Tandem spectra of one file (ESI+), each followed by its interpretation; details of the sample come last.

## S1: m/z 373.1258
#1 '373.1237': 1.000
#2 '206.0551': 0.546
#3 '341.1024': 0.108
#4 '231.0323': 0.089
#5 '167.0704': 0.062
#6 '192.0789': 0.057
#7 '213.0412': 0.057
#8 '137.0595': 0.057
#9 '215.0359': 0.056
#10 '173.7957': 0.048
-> Unassigned. RT = 167 s

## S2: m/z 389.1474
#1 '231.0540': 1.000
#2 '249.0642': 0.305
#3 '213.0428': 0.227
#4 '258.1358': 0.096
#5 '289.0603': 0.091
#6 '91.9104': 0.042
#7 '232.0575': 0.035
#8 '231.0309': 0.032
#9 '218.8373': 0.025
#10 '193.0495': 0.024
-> Not annotated. RT = 163 s

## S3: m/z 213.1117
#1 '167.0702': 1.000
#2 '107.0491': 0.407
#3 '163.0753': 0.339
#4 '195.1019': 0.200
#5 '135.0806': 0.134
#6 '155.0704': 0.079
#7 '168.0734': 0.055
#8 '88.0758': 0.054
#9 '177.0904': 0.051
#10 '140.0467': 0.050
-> Composition C11H17O4+; not identified further. Class: Phenols. (p = 1.00). RT = 151 s.
Annotated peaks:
107.0491: C7H7O+
135.0806: C9H11O+ (C2H6O3 lost)
155.0704: C8H11O3+ (C3H6O lost)
163.0753: C10H11O2+ (CH6O2 lost)
167.0702: C9H11O3+ (C2H6O lost)
177.0904: C11H13O2+ (2 H2O lost)
195.1019: C11H15O3+ (H2O lost)

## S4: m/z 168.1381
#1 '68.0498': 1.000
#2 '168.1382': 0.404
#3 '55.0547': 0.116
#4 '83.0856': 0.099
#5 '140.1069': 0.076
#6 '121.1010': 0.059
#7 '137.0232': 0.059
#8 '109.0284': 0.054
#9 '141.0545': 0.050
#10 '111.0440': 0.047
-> Composition C10H18NO+; not identified further. (p = 0.99). RT = 152 s.
Annotated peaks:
55.0547: C4H7+
68.0498: C4H6N+
83.0856: C6H11+ (C4H7NO lost)
121.1010: C9H13+ (CH5NO lost)
140.1069: C8H14NO+ (C2H4 lost)
168.1382: precursor

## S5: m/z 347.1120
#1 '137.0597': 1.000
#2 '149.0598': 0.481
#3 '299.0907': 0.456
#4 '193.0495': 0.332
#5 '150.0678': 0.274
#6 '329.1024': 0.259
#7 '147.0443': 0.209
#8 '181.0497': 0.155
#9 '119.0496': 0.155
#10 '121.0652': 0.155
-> Composition C18H19O7+; not identified further. (p = 1.00). RT = 158 s.
Chance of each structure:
guaiacylglycerol-beta-vanillic acid ether, COc1cc(C(O)C(CO)Oc2ccc(C(=O)O)cc2OC)ccc1O as [M+H-H2O]+ (0.27)
COc1cc(C2Oc3cc(C=O)cc(OC)c3OC2CO)ccc1O as [M+H]+ (0.05)
COc1cc(C2Oc3c(OC)cc(C(=O)O)cc3C2CO)ccc1O as [M+H]+ (0.05)
something else (0.63)
Annotated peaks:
119.0496: C8H7O+
121.0652: C8H9O+
137.0597: C8H9O2+
147.0443: C9H7O2+
149.0598: C9H9O2+
150.0678: C9H10O2+•
181.0497: C9H9O4+
193.0495: C10H9O4+
299.0907: C17H15O5+ (CH4O2 lost)
329.1024: C18H17O6+ (H2O lost)

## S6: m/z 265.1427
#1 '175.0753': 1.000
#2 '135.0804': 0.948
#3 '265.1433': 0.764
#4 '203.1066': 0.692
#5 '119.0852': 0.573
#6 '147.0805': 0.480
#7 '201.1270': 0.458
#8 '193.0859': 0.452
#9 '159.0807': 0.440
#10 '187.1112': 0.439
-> Composition C15H21O4+; not identified further. (p = 1.00). RT = 146 s.
Annotated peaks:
119.0852: C9H11+
135.0804: C9H11O+
147.0805: C10H11O+
159.0807: C11H11O+
175.0753: C11H11O2+ (C4H10O2 lost)
187.1112: C13H15O+ (C2H6O3 lost)
193.0859: C11H13O3+ (C4H8O lost)
201.1270: C14H17O+ (CH2O2 + H2O lost)
203.1066: C13H15O2+ (C2H6O2 lost)
265.1433: precursor

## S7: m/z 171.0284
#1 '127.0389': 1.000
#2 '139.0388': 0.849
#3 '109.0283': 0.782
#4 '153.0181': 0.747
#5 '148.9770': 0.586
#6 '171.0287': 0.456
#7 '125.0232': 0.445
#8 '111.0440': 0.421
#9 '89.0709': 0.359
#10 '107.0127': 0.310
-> Likely formula C7H6O5 ([M+H]+, ion C7H7O5+). (p = 0.99). RT = 138 s.
Annotated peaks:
109.0283: C6H5O2+ (CH2O3 lost)
125.0232: C6H5O3+ (CH2O2 lost)
127.0389: C6H7O3+ (CO2 lost)
153.0181: C7H5O4+ (H2O lost)
171.0287: precursor

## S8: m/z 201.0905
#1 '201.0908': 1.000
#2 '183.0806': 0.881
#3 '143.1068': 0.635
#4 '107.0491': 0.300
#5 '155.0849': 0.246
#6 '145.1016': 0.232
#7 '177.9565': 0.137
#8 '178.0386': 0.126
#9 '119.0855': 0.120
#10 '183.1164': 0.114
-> Composition C13H13O2+; not identified further. (p = 0.97). RT = 168 s.
Annotated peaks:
107.0491: C7H7O+ (C6H6O lost)
119.0855: C9H11+ (C4H2O2 lost)
145.1016: C11H13+ (C2O2 lost)
155.0849: C12H11+ (CH2O2 lost)
183.0806: C13H11O+ (H2O lost)
201.0908: precursor

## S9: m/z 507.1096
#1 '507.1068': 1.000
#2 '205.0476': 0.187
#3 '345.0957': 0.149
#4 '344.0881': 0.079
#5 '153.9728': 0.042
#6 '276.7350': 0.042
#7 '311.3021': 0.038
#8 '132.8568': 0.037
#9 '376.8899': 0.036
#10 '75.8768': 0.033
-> Unassigned. RT = 137 s

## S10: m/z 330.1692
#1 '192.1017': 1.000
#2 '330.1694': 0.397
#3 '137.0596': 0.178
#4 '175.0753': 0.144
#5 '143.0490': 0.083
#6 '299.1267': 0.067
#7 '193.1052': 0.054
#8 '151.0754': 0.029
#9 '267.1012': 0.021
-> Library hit: Reticuline; C19H23NO4; [M+H]+; COc1ccc(CC2c3cc(O)c(OC)cc3CCN2C)cc1O. RT = 159 s.
Annotated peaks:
137.0596: C8H9O2+
143.0490: C10H7O+
151.0754: C9H11O2+
175.0753: C11H11O2+
192.1017: C11H14NO2+
267.1012: C17H15O3+ (C2H9NO lost)
299.1267: C18H19O4+ (CH5N lost)
330.1694: precursor

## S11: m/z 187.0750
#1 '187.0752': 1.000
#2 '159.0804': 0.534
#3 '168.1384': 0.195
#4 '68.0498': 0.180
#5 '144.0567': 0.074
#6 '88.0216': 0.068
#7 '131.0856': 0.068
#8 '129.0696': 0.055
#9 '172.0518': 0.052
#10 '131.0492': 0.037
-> Composition C12H11O2+; not identified further. (p = 1.00). RT = 151 s.
Annotated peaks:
129.0696: C10H9+ (C2H2O2 lost)
131.0492: C9H7O+ (C3H4O lost)
131.0856: C10H11+ (C2O2 lost)
144.0567: C10H8O+•
159.0804: C11H11O+ (CO lost)
187.0752: precursor

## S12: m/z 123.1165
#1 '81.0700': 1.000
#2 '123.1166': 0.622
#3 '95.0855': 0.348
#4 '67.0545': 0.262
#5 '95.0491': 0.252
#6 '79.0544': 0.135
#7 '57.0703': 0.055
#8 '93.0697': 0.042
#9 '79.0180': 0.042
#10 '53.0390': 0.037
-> Composition C9H15+; not identified further. (p = 1.00). RT = 139 s.
Annotated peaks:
57.0703: C4H9+ (C5H6 lost)
67.0545: C5H7+ (C4H8 lost)
79.0544: C6H7+ (C3H8 lost)
81.0700: C6H9+ (C3H6 lost)
93.0697: C7H9+ (C2H6 lost)
95.0855: C7H11+ (C2H4 lost)
123.1166: precursor

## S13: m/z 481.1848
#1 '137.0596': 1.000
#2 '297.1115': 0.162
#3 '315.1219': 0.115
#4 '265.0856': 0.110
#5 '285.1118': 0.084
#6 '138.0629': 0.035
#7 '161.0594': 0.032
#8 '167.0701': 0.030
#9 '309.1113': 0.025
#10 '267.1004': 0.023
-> Ion formula probably C27H29O8+. (p = 0.86). RT = 160 s.
Annotated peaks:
137.0596: C8H9O2+
265.0856: C17H13O3+
285.1118: C17H17O4+
297.1115: C18H17O4+
315.1219: C18H19O5+

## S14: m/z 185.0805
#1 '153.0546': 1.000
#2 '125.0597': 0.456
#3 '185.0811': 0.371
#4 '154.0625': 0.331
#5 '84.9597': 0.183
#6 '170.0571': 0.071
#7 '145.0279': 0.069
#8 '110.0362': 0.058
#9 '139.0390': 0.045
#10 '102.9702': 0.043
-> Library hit: 3,4,5-Trimethoxyphenol; C9H12O4; [M+H]+; COc1cc(O)cc(OC)c1OC. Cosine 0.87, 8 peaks. RT = 172 s.
Annotated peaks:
125.0597: C7H9O2+ (C2H4O2 lost)
139.0390: C7H7O3+ (C2H6O lost)
153.0546: C8H9O3+ (CH4O lost)
154.0625: C8H10O3+•
185.0811: precursor

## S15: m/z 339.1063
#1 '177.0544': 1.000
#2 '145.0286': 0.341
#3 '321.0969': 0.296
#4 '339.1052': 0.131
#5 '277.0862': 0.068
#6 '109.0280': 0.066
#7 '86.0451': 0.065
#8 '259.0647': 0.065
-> Composition C16H19O8+; not identified further. (p = 1.00). RT = 146 s.
Annotated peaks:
109.0280: C6H5O2+
145.0286: C9H5O2+
177.0544: C10H9O3+
321.0969: C16H17O7+ (H2O lost)
339.1052: precursor

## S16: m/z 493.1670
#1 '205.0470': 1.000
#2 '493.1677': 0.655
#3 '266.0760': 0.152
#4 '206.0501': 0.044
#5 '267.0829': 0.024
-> Likely formula C22H30O11 ([M+Na]+, ion C22H30NaO11+). (p = 0.96). RT = 144 s.
Chance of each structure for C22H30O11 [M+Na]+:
COc1cc(C(O)C(CO)Oc2c(OC)cc(C(O)C(O)CO)cc2OC)cc(OC)c1O (in silico) (0.18)
something else (0.82)
Annotated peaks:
205.0470: C9H10NaO4+
266.0760: C11H15NaO6+•
493.1677: precursor

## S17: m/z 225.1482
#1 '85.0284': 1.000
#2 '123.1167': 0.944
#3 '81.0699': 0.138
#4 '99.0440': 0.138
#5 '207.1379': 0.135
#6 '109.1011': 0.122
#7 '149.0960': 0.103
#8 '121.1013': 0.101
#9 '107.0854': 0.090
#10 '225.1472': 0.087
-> Composition C13H21O3+; not identified further. (p = 1.00). RT = 137 s.
Annotated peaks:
81.0699: C6H9+
85.0284: C4H5O2+
99.0440: C5H7O2+
107.0854: C8H11+
109.1011: C8H13+
121.1013: C9H13+
123.1167: C9H15+
149.0960: C10H13O+ (C3H8O2 lost)
207.1379: C13H19O2+ (H2O lost)
225.1472: precursor

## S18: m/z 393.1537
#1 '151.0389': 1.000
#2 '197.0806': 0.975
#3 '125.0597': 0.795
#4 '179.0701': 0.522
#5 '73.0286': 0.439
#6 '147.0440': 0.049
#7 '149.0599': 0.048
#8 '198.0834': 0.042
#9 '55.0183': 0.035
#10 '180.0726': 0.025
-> Composition C20H25O8+; not identified further. (p = 1.00). RT = 156 s.
Annotated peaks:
73.0286: C3H5O2+
125.0597: C7H9O2+
147.0440: C9H7O2+
149.0599: C9H9O2+
151.0389: C8H7O3+
179.0701: C10H11O3+
197.0806: C10H13O4+

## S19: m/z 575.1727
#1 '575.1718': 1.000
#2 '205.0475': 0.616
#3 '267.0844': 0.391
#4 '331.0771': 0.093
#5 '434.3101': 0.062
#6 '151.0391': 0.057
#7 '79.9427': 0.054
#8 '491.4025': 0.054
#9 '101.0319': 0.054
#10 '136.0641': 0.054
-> Composition C26H32NaO13+; not identified further. (p = 0.95). RT = 163 s.
Annotated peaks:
151.0391: C8H7O3+
205.0475: C9H10NaO4+
267.0844: C11H16NaO6+
575.1718: precursor

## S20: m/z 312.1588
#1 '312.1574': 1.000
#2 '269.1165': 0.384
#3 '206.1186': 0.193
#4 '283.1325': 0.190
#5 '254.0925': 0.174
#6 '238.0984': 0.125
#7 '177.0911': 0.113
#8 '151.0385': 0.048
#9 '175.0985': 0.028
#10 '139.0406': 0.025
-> No annotation. RT = 143 s

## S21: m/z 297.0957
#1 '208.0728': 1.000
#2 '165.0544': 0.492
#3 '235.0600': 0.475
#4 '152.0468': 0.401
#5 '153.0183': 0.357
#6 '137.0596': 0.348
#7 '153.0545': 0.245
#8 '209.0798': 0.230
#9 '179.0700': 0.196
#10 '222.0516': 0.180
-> Likely formula C14H16O7 ([M+H]+, ion C14H17O7+). (p = 0.84). RT = 165 s.
Annotated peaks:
137.0596: C8H9O2+
152.0468: C8H8O3+•
153.0183: C7H5O4+
153.0545: C8H9O3+
165.0544: C9H9O3+
179.0700: C10H11O3+
208.0728: C11H12O4+•
209.0798: C11H13O4+ (C3H4O3 lost)
222.0516: C11H10O5+•
235.0600: C12H11O5+ (C2H6O2 lost)

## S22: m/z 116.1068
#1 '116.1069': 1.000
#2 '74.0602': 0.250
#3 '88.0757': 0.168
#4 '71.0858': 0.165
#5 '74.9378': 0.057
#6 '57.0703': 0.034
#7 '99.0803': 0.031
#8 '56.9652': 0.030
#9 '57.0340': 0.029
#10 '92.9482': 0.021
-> Composition C6H14NO+; not identified further. (p = 1.00). RT = 144 s.
Annotated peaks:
57.0340: C3H5O+ (C3H9N lost)
57.0703: C4H9+ (C2H5NO lost)
71.0858: C5H11+ (CH3NO lost)
74.0602: C3H8NO+ (C3H6 lost)
88.0757: C4H10NO+ (C2H4 lost)
99.0803: C6H11O+ (NH3 lost)
116.1069: precursor

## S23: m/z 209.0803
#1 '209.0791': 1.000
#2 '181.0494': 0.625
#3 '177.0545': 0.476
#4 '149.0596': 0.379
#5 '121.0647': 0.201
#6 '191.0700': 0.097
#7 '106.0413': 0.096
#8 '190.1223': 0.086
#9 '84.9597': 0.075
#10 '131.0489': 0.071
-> No annotation. RT = 141 s

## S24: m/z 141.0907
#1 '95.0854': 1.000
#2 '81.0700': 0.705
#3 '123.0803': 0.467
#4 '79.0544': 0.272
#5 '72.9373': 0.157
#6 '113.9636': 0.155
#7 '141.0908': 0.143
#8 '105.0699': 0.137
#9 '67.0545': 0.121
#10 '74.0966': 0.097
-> Composition C8H13O2+; not identified further. (p = 1.00). RT = 143 s.
Annotated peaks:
67.0545: C5H7+ (C3H6O2 lost)
79.0544: C6H7+ (C2H6O2 lost)
81.0700: C6H9+ (C2H4O2 lost)
95.0854: C7H11+ (CH2O2 lost)
105.0699: C8H9+ (2 H2O lost)
123.0803: C8H11O+ (H2O lost)
141.0908: precursor

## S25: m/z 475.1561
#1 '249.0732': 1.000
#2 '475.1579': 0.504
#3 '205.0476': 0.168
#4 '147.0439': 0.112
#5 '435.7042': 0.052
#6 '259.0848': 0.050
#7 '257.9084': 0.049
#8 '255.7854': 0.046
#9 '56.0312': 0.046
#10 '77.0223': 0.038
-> Composition C22H28NaO10+; not identified further. (p = 0.93). RT = 162 s.
Annotated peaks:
147.0439: C9H7O2+
205.0476: C9H10NaO4+
249.0732: C11H14NaO5+
475.1579: precursor

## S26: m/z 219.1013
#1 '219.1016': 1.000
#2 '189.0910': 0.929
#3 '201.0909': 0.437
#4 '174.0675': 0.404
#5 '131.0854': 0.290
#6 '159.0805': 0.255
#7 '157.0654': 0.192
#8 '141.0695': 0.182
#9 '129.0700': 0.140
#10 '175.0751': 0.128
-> Composition C13H15O3+; not identified further. (p = 1.00). RT = 151 s.
Annotated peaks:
129.0700: C10H9+ (C3H6O3 lost)
131.0854: C10H11+ (C3H4O3 lost)
141.0695: C11H9+ (C2H6O3 lost)
157.0654: C11H9O+ (C2H6O2 lost)
159.0805: C11H11O+ (C2H4O2 lost)
174.0675: C11H10O2+•
175.0751: C11H11O2+ (C2H4O lost)
189.0910: C12H13O2+ (CH2O lost)
201.0909: C13H13O2+ (H2O lost)
219.1016: precursor

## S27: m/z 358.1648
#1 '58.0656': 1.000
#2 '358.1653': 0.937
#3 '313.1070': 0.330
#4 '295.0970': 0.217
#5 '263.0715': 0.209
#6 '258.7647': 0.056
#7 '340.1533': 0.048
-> Ion formula probably C20H24NO5+. (p = 0.89). RT = 140 s.
Annotated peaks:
58.0656: C3H8N+
295.0970: C18H15O4+ (C2H9NO lost)
313.1070: C18H17O5+ (C2H7N lost)
340.1533: C20H22NO4+ (H2O lost)
358.1653: precursor

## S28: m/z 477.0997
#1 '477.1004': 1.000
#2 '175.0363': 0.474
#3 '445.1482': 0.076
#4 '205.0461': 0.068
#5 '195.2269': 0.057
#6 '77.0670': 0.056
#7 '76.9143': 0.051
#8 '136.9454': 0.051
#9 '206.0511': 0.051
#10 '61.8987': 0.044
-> Not annotated. RT = 134 s

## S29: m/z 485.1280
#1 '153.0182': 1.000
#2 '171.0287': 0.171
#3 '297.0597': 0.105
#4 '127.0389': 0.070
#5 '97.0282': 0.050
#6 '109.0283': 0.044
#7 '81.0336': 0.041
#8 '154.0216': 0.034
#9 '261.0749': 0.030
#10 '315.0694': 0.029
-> Composition C21H25O13+; not identified further. (p = 1.00). RT = 138 s.
Annotated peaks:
81.0336: C5H5O+
97.0282: C5H5O2+
109.0283: C6H5O2+
127.0389: C6H7O3+
153.0182: C7H5O4+
171.0287: C7H7O5+
297.0597: C13H13O8+

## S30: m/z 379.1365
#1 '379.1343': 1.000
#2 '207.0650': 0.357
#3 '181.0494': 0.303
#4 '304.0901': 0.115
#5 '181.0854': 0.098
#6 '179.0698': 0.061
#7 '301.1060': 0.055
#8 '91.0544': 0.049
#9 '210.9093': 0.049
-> Unknown. RT = 148 s

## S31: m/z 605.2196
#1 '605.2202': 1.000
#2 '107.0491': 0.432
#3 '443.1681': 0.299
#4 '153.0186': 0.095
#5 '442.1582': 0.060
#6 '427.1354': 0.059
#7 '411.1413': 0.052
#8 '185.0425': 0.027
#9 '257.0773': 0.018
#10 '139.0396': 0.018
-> Likely formula C28H38O13 ([M+Na]+, ion C28H38NaO13+). (p = 0.96). RT = 152 s.
Chance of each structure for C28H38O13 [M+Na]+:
COc1cc(C2c3cc(OC)c(OC4OC(CO)C(O)C(O)C4O)c(OC)c3CC(CO)C2CO)cc(OC)c1O (0.22)
Lyoniresinol 9'-glucoside, COc1cc(C2c3c(cc(OC)c(O)c3OC)CC(CO)C2COC2OC(CO)C(O)C(O)C2O)cc(OC)c1O (0.20)
5,5'-Dimethoxylariciresinol 4-O-glucoside, COc1cc(CC2COC(c3cc(OC)c(OC4OC(CO)C(O)C(O)C4O)c(OC)c3)C2CO)cc(OC)c1O (0.18)
Tortoside B (Manglieside E), COc1cc(C2OCC(Cc3cc(OC)c(OC4OC(CO)C(O)C(O)C4O)c(OC)c3)C2CO)cc(OC)c1O (0.13)
COc1cc(C2c3c(cc(OC)c(OC4OC(CO)C(O)C(O)C4O)c3OC)CC(CO)C2CO)cc(OC)c1O (0.04)
something else (0.23)
Annotated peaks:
107.0491: C7H7O+
139.0396: C7H7O3+
153.0186: C7H5O4+
185.0425: C6H10NaO5+
411.1413: C21H24NaO7+
427.1354: C21H24NaO8+
442.1582: C22H27NaO8+•
443.1681: C22H28NaO8+
605.2202: precursor

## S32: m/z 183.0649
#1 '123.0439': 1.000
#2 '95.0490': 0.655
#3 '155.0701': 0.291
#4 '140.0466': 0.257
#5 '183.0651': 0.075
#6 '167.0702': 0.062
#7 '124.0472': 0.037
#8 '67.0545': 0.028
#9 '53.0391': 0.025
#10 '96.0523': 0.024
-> Level 2: Syringaldehyde | C9H10O4 | [M+H]+ | c1(C=O)cc(OC)c(O)c(OC)c1. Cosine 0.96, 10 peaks. RT = 160 s.
Annotated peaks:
53.0391: C4H5+
67.0545: C5H7+
95.0490: C6H7O+ (C3H4O3 lost)
123.0439: C7H7O2+ (C2H4O2 lost)
140.0466: C7H8O3+•
155.0701: C8H11O3+ (CO lost)
183.0651: precursor

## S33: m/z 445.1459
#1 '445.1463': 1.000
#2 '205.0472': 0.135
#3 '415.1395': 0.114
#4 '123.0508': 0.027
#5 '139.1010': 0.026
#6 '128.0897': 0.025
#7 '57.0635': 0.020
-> No annotation. RT = 154 s

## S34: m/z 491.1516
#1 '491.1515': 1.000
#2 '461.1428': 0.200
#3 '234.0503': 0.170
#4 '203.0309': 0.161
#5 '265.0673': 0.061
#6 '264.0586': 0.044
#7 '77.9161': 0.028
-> Likely formula C22H28O11 ([M+Na]+, ion C22H28NaO11+). (p = 0.91). RT = 148 s.
Chance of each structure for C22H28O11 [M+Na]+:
COc1cc(C(O)C(CO)Oc2c(OC)cc(C(=O)C(O)CO)cc2OC)cc(OC)c1O (in silico) (0.20)
something else (0.80)
Annotated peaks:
203.0309: C9H8NaO4+
234.0503: C10H11NaO5+•
265.0673: C11H14NaO6+
461.1428: C21H26NaO10+ (CH2O lost)
491.1515: precursor

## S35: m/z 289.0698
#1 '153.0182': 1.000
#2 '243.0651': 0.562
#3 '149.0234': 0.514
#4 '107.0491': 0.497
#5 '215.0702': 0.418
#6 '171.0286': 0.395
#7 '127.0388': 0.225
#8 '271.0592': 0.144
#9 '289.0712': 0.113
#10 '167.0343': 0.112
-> Putatively Dihydrokaempferol (C15H12O6, [M+H]+): O=C1c2c(O)cc(O)cc2OC(c2ccc(O)cc2)C1O. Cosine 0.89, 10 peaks. RT = 139 s.
Annotated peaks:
107.0491: C7H7O+
149.0234: C8H5O3+
153.0182: C7H5O4+
167.0343: C8H7O4+
215.0702: C13H11O3+ (C2H2O3 lost)
243.0651: C14H11O4+ (CH2O2 lost)
271.0592: C15H11O5+ (H2O lost)
289.0712: precursor

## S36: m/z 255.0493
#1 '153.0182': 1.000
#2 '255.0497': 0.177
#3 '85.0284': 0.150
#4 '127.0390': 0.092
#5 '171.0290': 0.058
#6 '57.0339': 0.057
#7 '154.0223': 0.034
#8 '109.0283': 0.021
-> Likely formula C11H10O7 ([M+H]+, ion C11H11O7+). (p = 0.79). RT = 138 s.
Annotated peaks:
57.0339: C3H5O+
85.0284: C4H5O2+
127.0390: C6H7O3+
153.0182: C7H5O4+
171.0290: C7H7O5+ (C4H4O2 lost)
255.0497: precursor

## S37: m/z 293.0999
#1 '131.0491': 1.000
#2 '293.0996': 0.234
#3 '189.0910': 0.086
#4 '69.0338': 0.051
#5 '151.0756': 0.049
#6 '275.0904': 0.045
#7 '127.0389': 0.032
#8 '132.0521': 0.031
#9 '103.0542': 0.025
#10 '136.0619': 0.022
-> Composition C15H17O6+; not identified further. (p = 1.00). RT = 171 s.
Chance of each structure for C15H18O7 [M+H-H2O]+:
1-O-trans-cinnamoyl-beta-D-glucopyranose, O=C(C=Cc1ccccc1)OC1OC(CO)C(O)C(O)C1O (0.07)
t-Cinnamoyl glucose, O=C(C=Cc1ccccc1)OCC1OC(O)C(O)C(O)C1O (0.07)
something else (0.86)
Annotated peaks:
69.0338: C4H5O+
131.0491: C9H7O+
151.0756: C9H11O2+
189.0910: C12H13O2+
275.0904: C15H15O5+ (H2O lost)
293.0996: precursor

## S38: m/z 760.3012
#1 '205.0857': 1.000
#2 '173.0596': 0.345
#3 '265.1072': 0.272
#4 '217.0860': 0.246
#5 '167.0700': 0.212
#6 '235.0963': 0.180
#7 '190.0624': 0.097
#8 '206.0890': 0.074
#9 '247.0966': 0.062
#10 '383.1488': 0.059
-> [M+NH4]+ of Eleutheroside E (C34H46O18); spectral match. COc1cc(C2OCC3C(c4cc(OC)c(OC5OC(CO)C(O)C(O)C5O)c(OC)c4)OCC23)cc(OC)c1OC1OC(CO)C(O)C(O)C1O Isomers are not excluded. RT = 168 s.
Annotated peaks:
167.0700: C9H11O3+
173.0596: C11H9O2+
205.0857: C12H13O3+
217.0860: C13H13O3+
235.0963: C13H15O4+
247.0966: C14H15O4+
265.1072: C14H17O5+
383.1488: C22H23O6+

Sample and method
MS platform: Q Exactive
Preparation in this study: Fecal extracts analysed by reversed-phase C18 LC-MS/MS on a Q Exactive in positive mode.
Sample metadata: run type: medium control
Study: ONR Primary - Rat - fecal
Accession: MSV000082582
